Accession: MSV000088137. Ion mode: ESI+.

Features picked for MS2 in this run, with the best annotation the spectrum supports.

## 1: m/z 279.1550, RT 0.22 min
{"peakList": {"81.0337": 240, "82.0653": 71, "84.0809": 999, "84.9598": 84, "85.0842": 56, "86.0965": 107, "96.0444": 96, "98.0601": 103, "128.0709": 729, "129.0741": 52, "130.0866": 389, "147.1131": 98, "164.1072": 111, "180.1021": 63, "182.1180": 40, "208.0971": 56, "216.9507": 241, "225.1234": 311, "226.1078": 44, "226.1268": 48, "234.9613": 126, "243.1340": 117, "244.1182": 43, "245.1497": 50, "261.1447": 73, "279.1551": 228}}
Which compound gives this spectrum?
Likely formula C11H22N2O6 ([M+H]+, ion C11H23N2O6+).
Chance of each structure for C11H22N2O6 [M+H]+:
  NC(CCCCNCC(=O)C(O)C(O)CO)C(=O)O: 0.40
  NC(CCCCNCC1(O)OCC(O)C1O)C(=O)O: 0.23
  not listed: 0.37
Peak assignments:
  81.0337 = C5H5O+ (C6H18N2O5 lost)
  82.0653 = C5H8N+ (C6H15NO6 lost)
  84.0809 = C5H10N+ (C6H13NO6 lost)
  86.0965 = C5H12N+ (C6H11NO6 lost)
  96.0444 = C5H6NO+ (C6H17NO5 lost)
  98.0601 = C5H8NO+ (C6H15NO5 lost)
  128.0709 = C6H10NO2+ (C5H13NO4 lost)
  130.0866 = C6H12NO2+ (C5H11NO4 lost)
  147.1131 = C6H15N2O2+ (C5H8O4 lost)
  164.1072 = C10H14NO+ (CH9NO5 lost)
  180.1021 = C10H14NO2+ (CH9NO4 lost)
  182.1180 = C10H16NO2+ (CH7NO4 lost)
  208.0971 = C11H14NO3+ (H9NO3 lost)
  225.1234 = C11H17N2O3+ (3 H2O lost)
  226.1078 = C11H16NO4+ (2 H2O + NH3 lost)
  243.1340 = C11H19N2O4+ (2 H2O lost)
  244.1182 = C11H18NO5+ (H2O + NH3 lost)
  261.1447 = C11H21N2O5+ (H2O lost)
  279.1551 = precursor

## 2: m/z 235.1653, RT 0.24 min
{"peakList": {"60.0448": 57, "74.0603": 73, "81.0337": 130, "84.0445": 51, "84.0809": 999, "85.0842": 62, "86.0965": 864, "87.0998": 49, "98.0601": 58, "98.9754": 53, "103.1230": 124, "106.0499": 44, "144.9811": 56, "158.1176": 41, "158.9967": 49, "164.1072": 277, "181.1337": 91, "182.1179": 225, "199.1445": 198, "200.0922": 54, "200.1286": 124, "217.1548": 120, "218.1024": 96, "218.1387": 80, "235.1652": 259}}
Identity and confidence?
Likely formula C10H22N2O4 ([M+H]+, ion C10H23N2O4+). Likely class: Organooxygen compounds.
Chance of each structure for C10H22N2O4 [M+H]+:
  1-(5-aminopentylamino)-3,4,5-trihydroxypentan-2-one, NCCCCCNCC(=O)C(O)C(O)CO: 0.39
  NCCCCCNCC1OC(O)C(O)C1O (in silico): 0.03
  not listed: 0.58
Peak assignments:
  60.0448 = C2H6NO+ (C8H17NO3 lost)
  74.0603 = C3H8NO+ (C7H15NO3 lost)
  81.0337 = C5H5O+ (C5H18N2O3 lost)
  84.0445 = C4H6NO+ (C6H17NO3 lost)
  84.0809 = C5H10N+ (C5H13NO4 lost)
  86.0965 = C5H12N+ (C5H11NO4 lost)
  98.0601 = C5H8NO+ (C5H15NO3 lost)
  103.1230 = C5H15N2+ (C5H8O4 lost)
  106.0499 = C3H8NO3+ (C7H15NO lost)
  158.1176 = C8H16NO2+ (C2H7NO2 lost)
  164.1072 = C10H14NO+ (H9NO3 lost)
  181.1337 = C10H17N2O+ (3 H2O lost)
  182.1179 = C10H16NO2+ (2 H2O + NH3 lost)
  199.1445 = C10H19N2O2+ (2 H2O lost)
  200.1286 = C10H18NO3+ (H2O + NH3 lost)
  217.1548 = C10H21N2O3+ (H2O lost)
  218.1387 = C10H20NO4+ (NH3 lost)
  235.1652 = precursor

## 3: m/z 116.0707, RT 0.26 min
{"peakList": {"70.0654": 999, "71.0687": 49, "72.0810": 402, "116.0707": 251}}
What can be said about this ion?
Ion formula C5H10NO2+; adduct and structure open. Likely class: Carboxylic acids and derivatives. Possibly formed in the source.
Peak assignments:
  70.0654 = C4H8N+ (CH2O2 lost)
  72.0810 = C4H10N+ (CO2 lost)
  116.0707 = precursor

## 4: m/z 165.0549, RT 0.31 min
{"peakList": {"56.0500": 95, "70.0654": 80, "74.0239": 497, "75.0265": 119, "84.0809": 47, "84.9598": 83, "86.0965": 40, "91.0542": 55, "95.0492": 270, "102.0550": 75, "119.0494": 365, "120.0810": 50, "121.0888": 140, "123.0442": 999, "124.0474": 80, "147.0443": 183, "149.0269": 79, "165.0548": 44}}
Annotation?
Ion formula C9H9O3+; adduct and structure open.
Peak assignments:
  91.0542 = C7H7+ (C2H2O3 lost)
  95.0492 = C6H7O+ (C3H2O2 lost)
  119.0494 = C8H7O+ (CH2O2 lost)
  123.0442 = C7H7O2+ (C2H2O lost)
  147.0443 = C9H7O2+ (H2O lost)
  165.0548 = precursor

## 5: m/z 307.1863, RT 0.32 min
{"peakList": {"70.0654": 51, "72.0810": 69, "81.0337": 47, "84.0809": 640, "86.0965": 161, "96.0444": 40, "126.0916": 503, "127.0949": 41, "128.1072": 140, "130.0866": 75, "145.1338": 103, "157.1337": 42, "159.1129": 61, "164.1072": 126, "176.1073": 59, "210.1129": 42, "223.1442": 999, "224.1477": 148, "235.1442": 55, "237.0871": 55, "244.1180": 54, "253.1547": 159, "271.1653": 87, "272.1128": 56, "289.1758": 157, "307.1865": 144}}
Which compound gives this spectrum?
Likely formula C13H26N2O6 ([M+H]+, ion C13H27N2O6+).
Chance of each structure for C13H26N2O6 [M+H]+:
  CC(=O)NCCCCCNCC(=O)C(O)C(O)C(O)CO (in silico): 0.18
  CC(=O)NCCCCCNCC1(O)OC(CO)C(O)C1O (in silico): 0.03
  not listed: 0.79
Peak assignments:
  70.0654 = C4H8N+
  72.0810 = C4H10N+
  81.0337 = C5H5O+
  84.0809 = C5H10N+
  86.0965 = C5H12N+
  96.0444 = C5H6NO+
  126.0916 = C7H12NO+ (C6H15NO5 lost)
  128.1072 = C7H14NO+ (C6H13NO5 lost)
  130.0866 = C6H12NO2+ (C7H15NO4 lost)
  145.1338 = C7H17N2O+ (C6H10O5 lost)
  157.1337 = C8H17N2O+ (C5H10O5 lost)
  159.1129 = C7H15N2O2+ (C6H12O4 lost)
  164.1072 = C10H14NO+ (C3H13NO5 lost)
  176.1073 = C11H14NO+ (C2H13NO5 lost)
  210.1129 = C11H16NO3+ (C2H11NO3 lost)
  223.1442 = C12H19N2O2+ (CH8O4 lost)
  235.1442 = C13H19N2O2+ (H8O4 lost)
  244.1180 = C11H18NO5+ (C2H9NO lost)
  253.1547 = C13H21N2O3+ (3 H2O lost)
  271.1653 = C13H23N2O4+ (2 H2O lost)
  289.1758 = C13H25N2O5+ (H2O lost)
  307.1865 = precursor
